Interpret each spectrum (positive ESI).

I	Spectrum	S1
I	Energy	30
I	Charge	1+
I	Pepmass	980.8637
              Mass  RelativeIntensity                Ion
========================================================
           661.613                999        C43H81O4+
           111.044                589          C6H7O2+
           109.101                398           C8H13+
           397.368                317        C25H49O3+
           339.290                262
           131.086                260          C10H11+
           201.164                246          C15H21+
           123.116                224           C9H15+
           679.584                200        C42H79O6+
           667.564                188        C44H75O4+
           662.616                184
           105.070                182            C8H9+
           623.501                178        C41H67O4+
           681.582                176        C45H77O4+
END
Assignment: Ion formula probably C63H114NO6+. tR 1278 s.

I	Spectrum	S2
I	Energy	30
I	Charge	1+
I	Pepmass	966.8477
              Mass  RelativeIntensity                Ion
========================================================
           647.595                999        C42H79O4+
           201.164                356          C15H21+
           131.086                299          C10H11+
           121.101                274           C9H13+
           159.116                203
           397.369                203        C28H47N+•
           102.128                201
           119.086                196           C9H11+
           325.276                187        C23H35N+•
           133.101                183          C10H13+
           185.132                139          C14H17+
           187.148                138          C14H19+
           117.070                136            C9H9+
           637.516                134
END
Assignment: Composition C62H112NO6+; not identified further. Likely class: Glycerolipids. tR 1279 s.

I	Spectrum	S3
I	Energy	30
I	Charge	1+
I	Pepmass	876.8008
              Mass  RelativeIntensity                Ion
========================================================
           591.533                999        C38H71O4+
           577.517                719        C37H69O4+
           563.501                514        C36H67O4+
            95.085                430           C7H11+
           589.515                335
           109.101                291           C8H13+
           603.536                286
           575.510                252
            97.101                244           C7H13+
           617.552                206
           111.117                171           C8H15+
           605.551                154        C39H73O4+
           121.102                142           C9H13+
           135.117                132          C10H15+
END
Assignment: Composition C55H106NO6+; not identified further. Likely class: Glycerolipids. tR 1282 s.

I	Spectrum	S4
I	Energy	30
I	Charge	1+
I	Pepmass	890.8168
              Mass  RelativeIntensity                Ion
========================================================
           605.550                999        C39H73O4+
           577.519                773        C37H69O4+
           603.534                513        C39H71O4+
           591.533                408        C38H71O4+
            95.085                325           C7H11+
           589.519                295        C38H69O4+
           109.101                236           C8H13+
            97.101                218           C7H13+
           135.117                181          C10H15+
           575.502                170        C37H67O4+
           121.101                163           C9H13+
           123.116                140           C9H15+
           617.552                135
           606.554                123
END
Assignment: [M+NH4]+ of TG 53:2, C56H104O6 (rule-based lipid annotation). Only the total of carbons and double bonds is known. tR 1284 s.

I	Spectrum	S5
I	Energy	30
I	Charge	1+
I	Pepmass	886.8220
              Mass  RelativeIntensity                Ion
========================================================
           601.518                999        C39H69O4+
           589.518                331        C38H69O4+
            95.085                189           C7H11+
           109.101                149           C8H13+
           602.525                144       C39H70O4+•
           587.510                126
           123.117                126           C9H15+
           265.252                103         C18H33O+
           135.117                102          C10H15+
           121.101                 99           C9H13+
           111.117                 77           C8H15+
           149.133                 76
           107.085                 73           C8H11+
           268.300                 71         C18H38N+
END
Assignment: Likely formula C57H104O5 ([M+NH4]+, ion C57H108NO5+). Likely class: Glycerolipids. tR 1284 s.

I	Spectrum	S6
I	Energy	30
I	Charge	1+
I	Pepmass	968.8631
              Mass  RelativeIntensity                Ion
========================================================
           649.612                999        C42H81O4+
           647.598                527       C45H77NO+•
           201.164                417
           119.086                361           C9H11+
           131.086                289          C10H11+
           159.118                252
           109.101                245           C8H13+
           117.070                244            C9H9+
           121.101                244           C9H13+
           161.133                208          C12H17+
           107.085                205           C8H11+
           105.070                203            C8H9+
           683.599                199
           625.519                192        C41H69O4+
END
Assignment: Composition C62H114NO6+; not identified further. Likely class: Glycerolipids. tR 1286 s.

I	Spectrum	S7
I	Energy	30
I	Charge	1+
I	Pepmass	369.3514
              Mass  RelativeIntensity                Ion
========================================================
           369.351                999        precursor
           161.132                382          C12H17+
           147.117                356          C11H15+
           135.117                266          C10H15+
           109.101                238           C8H13+
           175.148                183          C13H19+
            95.085                166           C7H11+
           149.132                161          C11H17+
            81.070                117            C6H9+
           215.179                110          C16H23+
           243.211                109          C18H27+
           163.148                109          C12H19+
           123.116                108           C9H15+
           121.101                 99           C9H13+
END
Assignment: Composition C27H45+; not identified further. Likely class: Steroids and steroid derivatives. tR 1287 s.

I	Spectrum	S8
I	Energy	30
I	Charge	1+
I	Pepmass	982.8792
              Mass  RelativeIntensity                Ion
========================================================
           663.629                999       C46H81NO+•
           201.165                297
           131.086                234          C10H11+
           661.613                225        C43H81O4+
           109.101                200           C8H13+
           117.070                191            C9H9+
           267.211                186          C20H27+
           159.117                185          C12H15+
           664.628                182
           133.102                178          C10H13+
           119.086                176           C9H11+
           681.586                170
           285.223                157
           397.370                155        C28H47N+•
END
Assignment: Composition C63H116NO6+; not identified further. Likely class: Glycerolipids. tR 1290 s.

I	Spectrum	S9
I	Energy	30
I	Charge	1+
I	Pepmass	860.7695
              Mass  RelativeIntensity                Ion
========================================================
           575.503                999        C37H67O4+
            95.086                133           C7H11+
           576.507                132
           135.117                116          C10H15+
           121.101                 91           C9H13+
           268.301                 82
            97.101                 79           C7H13+
           109.101                 64           C8H13+
           561.491                 63
           589.518                 46        C38H69O4+
           123.117                 44           C9H15+
            93.069                 42            C7H9+
           233.228                 39
           137.133                 39
END
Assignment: Likely formula C54H98O6 ([M+NH4]+, ion C54H102NO6+). Likely class: Glycerolipids. tR 1291 s.

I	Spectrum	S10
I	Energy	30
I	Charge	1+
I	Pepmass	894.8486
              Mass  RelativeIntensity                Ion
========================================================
           593.550                999        C38H73O4+
           607.565                793        C39H75O4+
           621.582                401        C40H77O4+
           565.519                379        C36H69O4+
           635.596                335        C41H79O4+
            95.085                327           C7H11+
           109.101                253           C8H13+
           537.487                248        C34H65O4+
            97.101                166           C7H13+
           123.116                157           C9H15+
           579.535                131        C37H71O4+
           551.500                103
           594.554                 95
           111.117                 90           C8H15+
END
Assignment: triacylglycerol; TG 53:0; C56H108O6; [M+NH4]+. tR 1295 s.

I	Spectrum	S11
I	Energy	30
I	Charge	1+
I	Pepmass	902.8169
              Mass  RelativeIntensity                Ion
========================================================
           617.550                999        C40H73O4+
            95.085                124           C7H11+
           109.101                 94           C8H13+
           268.300                 89         C18H38N+
           603.534                 86        C39H71O4+
            97.101                 74           C7H13+
           618.554                 67
           121.101                 59           C9H13+
           265.253                 59         C18H33O+
           589.519                 56        C38H69O4+
           135.117                 50          C10H15+
           123.116                 44           C9H15+
           111.117                 37
           149.132                 36
END
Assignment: Ion formula probably C57H108NO6+. tR 1299 s.

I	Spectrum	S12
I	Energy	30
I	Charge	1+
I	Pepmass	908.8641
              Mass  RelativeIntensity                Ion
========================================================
           621.580                999        C40H77O4+
           607.567                999
           635.595                592        C41H79O4+
           565.518                497        C36H69O4+
           649.612                409        C42H81O4+
            95.085                387           C7H11+
           579.534                364        C37H71O4+
           109.101                354           C8H13+
           551.507                342
           593.555                261
            97.101                260           C7H13+
           123.117                207           C9H15+
           608.571                155
           622.580                146
END
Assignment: Level 3: TG 54:0 | C57H110O6 | [M+NH4]+. tR 1301 s.

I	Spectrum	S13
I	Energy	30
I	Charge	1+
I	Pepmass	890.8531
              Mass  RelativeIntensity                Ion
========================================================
           605.573                999
           577.552                598
           603.533                527
           591.538                420
            97.101                219           C7H13+
            95.085                214           C7H11+
           109.101                176           C8H13+
           589.525                130
           121.102                106           C9H13+
           111.117                 94           C8H15+
           604.537                 92
           135.116                 88          C10H15+
           268.300                 78         C18H38N+
           606.570                 72
END
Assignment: Composition C57H112NO5+; not identified further. Likely class: Glycerolipids. tR 1302 s.

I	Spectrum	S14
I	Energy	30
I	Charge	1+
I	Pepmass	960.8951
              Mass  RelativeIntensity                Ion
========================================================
           647.597                999        C42H79O4+
           675.628                739        C44H83O4+
           603.534                637        C39H71O4+
           661.613                232        C43H81O4+
           109.101                229           C8H13+
           617.550                197        C40H73O4+
           135.117                145          C10H15+
           631.565                141        C41H75O4+
           648.600                122
           575.503                120        C37H67O4+
           123.117                114           C9H15+
           121.101                113           C9H13+
           676.632                109
           111.117                101           C8H15+
END
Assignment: [M+NH4]+ of TG 58:2, C61H114O6 (rule-based lipid annotation). tR 1304 s.

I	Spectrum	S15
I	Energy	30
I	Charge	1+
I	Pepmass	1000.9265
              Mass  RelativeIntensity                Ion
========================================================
           703.663                999
           701.647                951
           715.658                696        C47H87O4+
           687.631                694
           109.101                511           C8H13+
           587.506                511
           617.553                441
           601.520                417        C39H69O4+
           123.117                360           C9H15+
           135.117                314          C10H15+
           121.101                306           C9H13+
           673.612                294        C44H81O4+
           675.630                291
           629.550                288        C41H73O4+
END
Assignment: [M+NH4]+ of TG 61:3, C64H118O6 (rule-based lipid annotation). Only the total of carbons and double bonds is known. tR 1304 s.

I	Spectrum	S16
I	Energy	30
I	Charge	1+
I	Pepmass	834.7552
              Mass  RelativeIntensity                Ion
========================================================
           311.295                999        C20H39O2+
           549.488                676        C35H65O4+
           550.556                459       C36H72NO2+
           283.264                374        C18H35O2+
           578.583                231
           575.507                164
           249.277                127
           797.193                114
            98.959                110
            95.085                 98           C7H11+
END
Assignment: Composition C52H100NO6+; not identified further. Likely class: Glycerolipids. tR 1306 s.

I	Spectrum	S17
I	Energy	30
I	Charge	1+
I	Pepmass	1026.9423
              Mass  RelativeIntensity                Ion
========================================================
           613.519                999        C40H69O4+
           713.647                819
           731.691                650        C48H91O4+
           741.674                540        C49H89O4+
           453.430                501        C29H57O3+
           123.117                437           C9H15+
           121.101                382           C9H13+
           703.676                361
           282.275                327
           721.410                309
           109.101                303           C8H13+
           149.132                294          C11H17+
           135.117                285          C10H15+
END
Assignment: Ion formula probably C66H124NO6+. tR 1310 s.

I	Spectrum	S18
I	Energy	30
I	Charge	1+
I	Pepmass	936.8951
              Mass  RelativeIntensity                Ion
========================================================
           649.613                999        C42H81O4+
           635.593                458
           593.553                441
           579.535                420        C37H71O4+
           663.627                232        C43H83O4+
           109.102                205           C8H13+
           677.649                193
           650.621                179
           565.523                177
           111.117                122           C8H15+
           123.116                118           C9H15+
           425.435                117        C28H57O2+
           607.554                116
END
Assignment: Level 3: TG 56:0 | C59H114O6 | [M+NH4]+. tR 1310 s.

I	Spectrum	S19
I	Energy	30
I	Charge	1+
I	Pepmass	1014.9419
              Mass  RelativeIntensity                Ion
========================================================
           717.675                999        C47H89O4+
           729.675                746        C48H89O4+
           701.643                669        C46H85O4+
           587.503                544        C38H67O4+
           615.534                378        C40H71O4+
           109.101                364           C8H13+
           601.519                353        C39H69O4+
           715.660                335        C47H87O4+
           123.117                237           C9H15+
           121.101                186           C9H13+
           135.117                167          C10H15+
           718.679                146
           603.534                143        C39H71O4+
           263.237                142         C18H31O+
END
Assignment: Level 3: TG 62:3 | C65H120O6 | [M+NH4]+. tR 1311 s.

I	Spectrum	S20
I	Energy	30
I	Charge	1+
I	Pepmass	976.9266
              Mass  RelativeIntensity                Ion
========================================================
           677.643                999        C44H85O4+
           691.660                801        C45H87O4+
           717.677                747
           549.488                591        C35H65O4+
           689.642                547        C45H85O4+
           619.566                537        C40H75O4+
           109.101                483           C8H13+
           663.629                431
           605.554                418
           577.520                390
           123.117                377           C9H15+
           675.626                373        C44H83O4+
           563.503                367        C36H67O4+
           591.538                358
END
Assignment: Level 3: TG 59:1 | C62H118O6 | [M+NH4]+. tR 1314 s.

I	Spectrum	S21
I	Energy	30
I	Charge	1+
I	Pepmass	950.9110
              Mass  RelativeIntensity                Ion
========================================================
           593.553                999
           663.629                949
           649.613                875        C42H81O4+
           621.581                531        C40H77O4+
           677.646                301
           691.664                288
           448.151                260
           589.002                234
           372.164                233
           551.199                230
END
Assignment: Lipid: TG 57:0 (C60H116O6, [M+NH4]+). tR 1316 s.

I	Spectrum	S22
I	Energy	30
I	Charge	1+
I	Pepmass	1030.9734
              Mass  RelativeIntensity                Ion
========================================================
           717.675                999        C47H89O4+
           745.706                966        C49H93O4+
           603.535                510        C39H71O4+
           617.550                480        C40H73O4+
           731.691                433        C48H91O4+
           575.503                252        C37H67O4+
           109.101                226           C8H13+
           135.117                156          C10H15+
           121.101                137           C9H13+
           746.709                122
           123.117                120           C9H15+
           718.677                119
           111.117                111           C8H15+
           149.132                 98          C11H17+
END
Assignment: Likely formula C66H124O6 ([M+NH4]+, ion C66H128NO6+). Likely class: Glycerolipids. tR 1328 s.

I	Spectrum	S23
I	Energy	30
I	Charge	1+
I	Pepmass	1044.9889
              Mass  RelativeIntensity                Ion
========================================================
           745.706                999        C49H93O4+
           617.550                877        C40H73O4+
           731.690                807        C48H91O4+
           589.519                370        C38H69O4+
           759.722                367        C50H95O4+
           109.101                235           C8H13+
           265.252                138         C18H33O+
           135.117                129          C10H15+
           746.709                128
           121.101                126           C9H13+
           123.117                122           C9H15+
           111.117                110           C8H15+
           732.693                110
           618.552                 91
END
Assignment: Likely formula C67H126O6 ([M+NH4]+, ion C67H130NO6+). Likely class: Glycerolipids. tR 1329 s.

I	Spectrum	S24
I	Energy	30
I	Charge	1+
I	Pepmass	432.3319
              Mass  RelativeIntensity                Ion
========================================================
           119.086                999           C9H11+
           159.065                901         C7H11O4+
           355.285                620
            88.113                516
           164.108                465
            54.004                454
END
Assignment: Composition C23H46NO6+; not identified further. tR 1367 s.

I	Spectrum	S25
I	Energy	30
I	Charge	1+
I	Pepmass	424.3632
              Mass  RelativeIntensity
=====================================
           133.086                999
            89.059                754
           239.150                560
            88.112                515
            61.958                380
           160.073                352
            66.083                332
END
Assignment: Composition C22H50NO6+; not identified further. tR 1378 s.

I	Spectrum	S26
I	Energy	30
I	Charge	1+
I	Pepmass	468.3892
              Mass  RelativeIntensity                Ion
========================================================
            89.059                999
           133.085                894
           283.175                604        C12H27O7+
           177.112                446
            88.112                256
           453.310                202
           316.250                200
END
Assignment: Composition C24H54NO7+; not identified further. Likely class: Organooxygen compounds. tR 1398 s.

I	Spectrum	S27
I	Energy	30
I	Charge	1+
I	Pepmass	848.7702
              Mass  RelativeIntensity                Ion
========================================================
           563.503                999        C36H67O4+
           589.515                430
           549.484                403
           155.933                330
           635.405                324
           165.810                323
           540.982                316
END
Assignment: triacylglycerol; TG 50:2; C53H98O6; [M+NH4]+. Sum composition; the individual chains are not resolved. tR 1448 s.

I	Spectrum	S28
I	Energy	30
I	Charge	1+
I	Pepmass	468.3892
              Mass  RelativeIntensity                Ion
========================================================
           133.086                999
            89.060                996
           283.175                621        C12H27O7+
           177.113                296
            88.112                238
           237.779                181
END
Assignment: Composition C24H54NO7+; not identified further. Likely class: Organooxygen compounds. tR 1449 s.

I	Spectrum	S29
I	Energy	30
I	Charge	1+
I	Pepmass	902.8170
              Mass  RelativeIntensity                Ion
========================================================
           603.535                999        C39H71O4+
           617.548                618        C40H73O4+
           589.522                528
           722.953                521
           134.024                454
           716.756                450
END
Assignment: Composition C57H108NO6+; not identified further. Likely class: Glycerolipids. tR 1462 s.

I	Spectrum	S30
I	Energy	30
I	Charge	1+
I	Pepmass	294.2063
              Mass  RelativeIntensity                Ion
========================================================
           193.122                999        C12H17O2+
           221.116                916 C13H17O3+ loss of C4H11N
            71.944                664
            54.939                588
END
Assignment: Composition C17H28NO3+; not identified further. tR 1466 s.

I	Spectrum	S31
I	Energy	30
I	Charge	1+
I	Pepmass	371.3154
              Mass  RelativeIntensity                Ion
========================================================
           129.055                999          C6H9O3+
           111.044                556          C6H7O2+
           120.954                379
            89.060                355
            63.947                354
END
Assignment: Composition C22H43O4+; not identified further. tR 1516 s.

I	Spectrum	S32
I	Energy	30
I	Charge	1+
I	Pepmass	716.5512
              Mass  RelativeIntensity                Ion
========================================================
           133.085                999         C6H13O3+
            89.060                755          C4H9O2+
            80.916                208
           177.114                201       C11H15NO+•
           283.748                200
           459.481                199
           662.151                194
           104.962                194
END
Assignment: Composition C36H78NO12+; not identified further. Likely class: Organooxygen compounds. tR 1523 s.

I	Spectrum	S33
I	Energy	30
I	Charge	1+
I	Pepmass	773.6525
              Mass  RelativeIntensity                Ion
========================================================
           184.073                999       C5H15NO4P+
           673.147                312
           711.125                303
           248.998                298
           360.080                278
END
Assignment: Fragments are those of a sphingomyelin. Mass fits SM 39:1;O2, C44H89N2O6P, as [M+H]+. tR 1588 s.

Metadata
Instrument: Thermo Orbitrap ID-X Tribrid
Run type: pooled QC
Method: positive mode lipidomics, C18
This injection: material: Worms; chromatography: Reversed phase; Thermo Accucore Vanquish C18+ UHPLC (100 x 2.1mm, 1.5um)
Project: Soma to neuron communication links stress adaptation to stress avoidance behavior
